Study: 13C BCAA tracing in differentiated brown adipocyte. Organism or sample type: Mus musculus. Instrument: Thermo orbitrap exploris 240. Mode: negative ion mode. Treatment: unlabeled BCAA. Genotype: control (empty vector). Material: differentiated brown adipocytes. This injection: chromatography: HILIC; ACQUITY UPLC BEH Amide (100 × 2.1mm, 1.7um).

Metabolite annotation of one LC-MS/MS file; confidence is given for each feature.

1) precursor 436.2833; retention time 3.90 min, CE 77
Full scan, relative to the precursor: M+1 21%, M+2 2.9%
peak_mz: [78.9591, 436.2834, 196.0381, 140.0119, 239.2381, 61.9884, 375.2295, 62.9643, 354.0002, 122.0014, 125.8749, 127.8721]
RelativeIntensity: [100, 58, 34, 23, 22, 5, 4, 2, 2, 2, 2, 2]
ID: Ion formula C21H43NO6P-; adduct and structure open. Class: Glycerophospholipids. Confidence 1.00.
Annotated peaks: m/z 78.9591 O3P- | m/z 140.0119 C2H7NO4P- | m/z 196.0381 C5H11NO5P- | m/z 239.2381 C16H31O- | m/z 436.2834 precursor

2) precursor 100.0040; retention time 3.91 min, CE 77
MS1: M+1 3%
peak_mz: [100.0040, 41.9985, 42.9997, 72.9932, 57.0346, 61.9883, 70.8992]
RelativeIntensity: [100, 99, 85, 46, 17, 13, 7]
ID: Ion formula C3H2NO3-; adduct and structure open. Confidence 0.99.
Annotated peaks: m/z 41.9985 CNO- | m/z 72.9932 C2HO3- | m/z 100.0040 precursor

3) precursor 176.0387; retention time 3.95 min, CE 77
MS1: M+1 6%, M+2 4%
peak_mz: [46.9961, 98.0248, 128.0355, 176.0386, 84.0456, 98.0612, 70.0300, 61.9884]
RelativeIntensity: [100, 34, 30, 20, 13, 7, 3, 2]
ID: Level 2: N-formyl-l-methionine | C6H11NO3S | [M-H]- | CSCCC(N=CO)C(=O)O.
Annotated peaks: m/z 46.9961 CH3S- | m/z 70.0300 C3H4NO- | m/z 84.0456 C4H6NO- | m/z 98.0248 C4H4NO2- | m/z 128.0355 C5H6NO3- | m/z 176.0386 precursor

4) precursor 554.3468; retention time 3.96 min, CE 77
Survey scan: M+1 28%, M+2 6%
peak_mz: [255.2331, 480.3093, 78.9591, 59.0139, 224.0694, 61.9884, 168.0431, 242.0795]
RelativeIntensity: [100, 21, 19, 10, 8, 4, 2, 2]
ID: Ion formula C26H53NO9P-; adduct and structure open. Class: Glycerophospholipids. Confidence 1.00.
Annotated peaks: m/z 59.0139 C2H3O2- | m/z 78.9591 O3P- | m/z 224.0694 C7H15NO5P- | m/z 255.2331 C16H31O2- | m/z 480.3093 C23H47NO7P-

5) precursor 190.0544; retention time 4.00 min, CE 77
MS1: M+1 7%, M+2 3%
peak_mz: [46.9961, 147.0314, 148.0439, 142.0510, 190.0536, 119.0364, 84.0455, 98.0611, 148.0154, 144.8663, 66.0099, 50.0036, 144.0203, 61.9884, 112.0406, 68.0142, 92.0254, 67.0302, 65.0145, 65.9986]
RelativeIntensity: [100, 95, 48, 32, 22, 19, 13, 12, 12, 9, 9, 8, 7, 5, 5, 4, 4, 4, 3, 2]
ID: Ion formula C7H12NO3S-; adduct and structure open. Class: Carboxylic acids and derivatives. Confidence 1.00.
Annotated peaks: m/z 46.9961 CH3S- | m/z 50.0036 C3N- | m/z 68.0142 C3H2NO- | m/z 84.0455 C4H6NO- | m/z 98.0611 C5H8NO- | m/z 112.0406 C5H6NO2- | m/z 142.0510 C6H8NO3- | m/z 148.0439 C5H10NO2S- | m/z 190.0536 precursor

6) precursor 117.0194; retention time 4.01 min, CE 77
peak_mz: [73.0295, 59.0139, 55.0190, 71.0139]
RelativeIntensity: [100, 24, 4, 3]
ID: Ion formula C4H5O4-; adduct and structure open. Confidence 1.00.
Annotated peaks: m/z 55.0190 C3H3O- | m/z 59.0139 C2H3O2- | m/z 73.0295 C3H5O2-

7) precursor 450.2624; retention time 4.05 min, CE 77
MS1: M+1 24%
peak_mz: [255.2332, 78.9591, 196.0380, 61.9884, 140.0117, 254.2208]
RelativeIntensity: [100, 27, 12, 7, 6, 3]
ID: Ion C21H41NO7P-, likely [M-H]- of C21H42NO7P; structure open. Class: Glycerophospholipids. Confidence 0.98.
Annotated peaks: m/z 78.9591 O3P- | m/z 140.0117 C2H7NO4P- | m/z 196.0380 C5H11NO5P- | m/z 255.2332 C16H31O2-

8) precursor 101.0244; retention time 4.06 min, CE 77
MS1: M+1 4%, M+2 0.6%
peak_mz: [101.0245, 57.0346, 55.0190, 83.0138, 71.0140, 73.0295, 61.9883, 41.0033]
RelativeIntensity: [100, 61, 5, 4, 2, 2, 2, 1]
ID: Ion formula C4H5O3-; adduct and structure open. Confidence 1.00.
Annotated peaks: m/z 55.0190 C3H3O- | m/z 57.0346 C3H5O- | m/z 83.0138 C4H3O2- | m/z 101.0245 precursor

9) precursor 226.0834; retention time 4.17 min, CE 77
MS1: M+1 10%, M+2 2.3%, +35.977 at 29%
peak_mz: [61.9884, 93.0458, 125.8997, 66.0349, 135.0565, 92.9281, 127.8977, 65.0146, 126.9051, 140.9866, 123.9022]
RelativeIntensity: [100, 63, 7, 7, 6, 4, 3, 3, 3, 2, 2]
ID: Ion formula C9H12N3O4-; adduct and structure open. Confidence 1.00.
Annotated peaks: m/z 66.0349 C4H4N- | m/z 93.0458 C5H5N2- | m/z 135.0565 C7H7N2O-

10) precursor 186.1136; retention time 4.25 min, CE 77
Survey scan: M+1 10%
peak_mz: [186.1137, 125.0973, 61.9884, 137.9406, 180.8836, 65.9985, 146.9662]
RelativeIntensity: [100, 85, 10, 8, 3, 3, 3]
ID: Ion formula C9H16NO3-; adduct and structure open. Confidence 1.00.
Annotated peaks: m/z 125.0973 C8H13O- | m/z 186.1137 precursor

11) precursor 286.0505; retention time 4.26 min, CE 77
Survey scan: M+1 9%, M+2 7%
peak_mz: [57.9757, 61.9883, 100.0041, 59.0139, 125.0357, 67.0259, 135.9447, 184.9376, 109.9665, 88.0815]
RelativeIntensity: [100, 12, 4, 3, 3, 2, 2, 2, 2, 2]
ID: Ion formula C10H12N3O5S-; adduct and structure open. Confidence 0.94.
Annotated peaks: m/z 57.9757 CNS-

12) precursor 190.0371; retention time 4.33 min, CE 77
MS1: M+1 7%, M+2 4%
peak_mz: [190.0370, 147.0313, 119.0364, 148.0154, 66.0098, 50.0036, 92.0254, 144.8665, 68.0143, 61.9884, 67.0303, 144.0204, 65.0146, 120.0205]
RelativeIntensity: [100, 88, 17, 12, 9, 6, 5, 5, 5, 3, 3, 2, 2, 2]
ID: Ion formula C7H4N5O2-; adduct and structure open. Confidence 1.00.
Annotated peaks: m/z 50.0036 C3N- | m/z 68.0143 C3H2NO- | m/z 92.0254 C4H2N3- | m/z 119.0364 C5H3N4- | m/z 190.0370 precursor

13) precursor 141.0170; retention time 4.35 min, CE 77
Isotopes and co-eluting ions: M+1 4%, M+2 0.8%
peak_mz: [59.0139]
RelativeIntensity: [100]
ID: Ion C4H6NaO4-, likely [M+Na-2H]- of C4H8O4; structure open. This ion alone may not settle the call. Confidence 0.92.
Annotated peaks: m/z 59.0139 C2H3O2-

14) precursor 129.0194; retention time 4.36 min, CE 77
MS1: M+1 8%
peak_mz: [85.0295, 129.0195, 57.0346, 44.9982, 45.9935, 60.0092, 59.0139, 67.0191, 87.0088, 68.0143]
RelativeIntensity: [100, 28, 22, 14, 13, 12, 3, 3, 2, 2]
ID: Ion C5H5O4-, likely [M-H]- of C5H6O4; structure open. Confidence 0.99.
Structure candidates for C5H6O4 [M-H]-, most likely first: 3-hydroxy-3-methyloxolane-2,5-dione, CC1(O)CC(=O)OC1=O 0.09 | Acetylpyruvic acid, CC(=O)CC(=O)C(=O)O 0.04 | 2,5-dioxopentanoic acid, O=CCCC(=O)C(=O)O 0.03 | something else 0.84
Annotated peaks: m/z 44.9982 CHO2- | m/z 57.0346 C3H5O- | m/z 85.0295 C4H5O2- | m/z 129.0195 precursor

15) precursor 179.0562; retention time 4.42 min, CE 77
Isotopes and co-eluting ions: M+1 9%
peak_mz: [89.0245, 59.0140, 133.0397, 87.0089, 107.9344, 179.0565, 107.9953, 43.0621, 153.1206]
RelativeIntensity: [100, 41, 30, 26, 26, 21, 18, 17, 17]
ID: Ion formula C6H11O6-; adduct and structure open. Confidence 0.98.
Annotated peaks: m/z 59.0140 C2H3O2- | m/z 87.0089 C3H3O3- | m/z 89.0245 C3H5O3- | m/z 179.0565 precursor

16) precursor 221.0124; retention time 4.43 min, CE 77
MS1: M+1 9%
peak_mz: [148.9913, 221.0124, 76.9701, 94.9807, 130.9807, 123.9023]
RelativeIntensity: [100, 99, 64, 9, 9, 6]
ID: Level 4: C7H9O6S-.
Annotated peaks: m/z 76.9701 CHO2S- | m/z 94.9807 CH3O3S- | m/z 130.9807 C4H3O3S- | m/z 148.9913 C4H5O4S- | m/z 221.0124 precursor

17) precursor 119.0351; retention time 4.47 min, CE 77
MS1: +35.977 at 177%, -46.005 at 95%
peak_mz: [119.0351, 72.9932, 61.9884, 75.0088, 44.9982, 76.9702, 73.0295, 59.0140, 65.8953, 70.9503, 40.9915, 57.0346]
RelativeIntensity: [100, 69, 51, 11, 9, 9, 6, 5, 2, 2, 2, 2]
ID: Ion formula C4H7O4-; adduct and structure open. Confidence 1.00.
Annotated peaks: m/z 44.9982 CHO2- | m/z 59.0140 C2H3O2- | m/z 72.9932 C2HO3- | m/z 73.0295 C3H5O2- | m/z 75.0088 C2H3O3- | m/z 119.0351 precursor

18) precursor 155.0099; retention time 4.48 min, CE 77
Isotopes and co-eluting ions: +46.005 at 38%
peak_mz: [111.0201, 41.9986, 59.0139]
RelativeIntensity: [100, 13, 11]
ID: Ion C5H3N2O4-, likely [M-H]- of C5H4N2O4; structure open. Class: Diazines. Confidence 0.99.
Structure candidates for C5H4N2O4 [M-H]-, most likely first: Orotic acid, O=C(O)c1cc(O)nc(O)n1 0.49 | something else 0.51
Annotated peaks: m/z 41.9986 CNO- | m/z 59.0139 C2H3O2- | m/z 111.0201 C4H3N2O2-

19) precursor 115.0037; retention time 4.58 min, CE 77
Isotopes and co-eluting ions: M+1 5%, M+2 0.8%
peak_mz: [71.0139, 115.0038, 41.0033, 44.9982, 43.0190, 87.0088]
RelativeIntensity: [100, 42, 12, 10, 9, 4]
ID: Ion formula C4H3O4-; adduct and structure open. Confidence 1.00.
Annotated peaks: m/z 41.0033 C2HO- | m/z 43.0190 C2H3O- | m/z 44.9982 CHO2- | m/z 71.0139 C3H3O2- | m/z 87.0088 C3H3O3- | m/z 115.0038 precursor

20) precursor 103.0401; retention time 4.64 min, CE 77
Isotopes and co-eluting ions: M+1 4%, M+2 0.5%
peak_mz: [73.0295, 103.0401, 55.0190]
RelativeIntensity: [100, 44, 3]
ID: Ion formula C4H7O3-; adduct and structure open. Confidence 1.00.
Annotated peaks: m/z 73.0295 C3H5O2- | m/z 103.0401 precursor
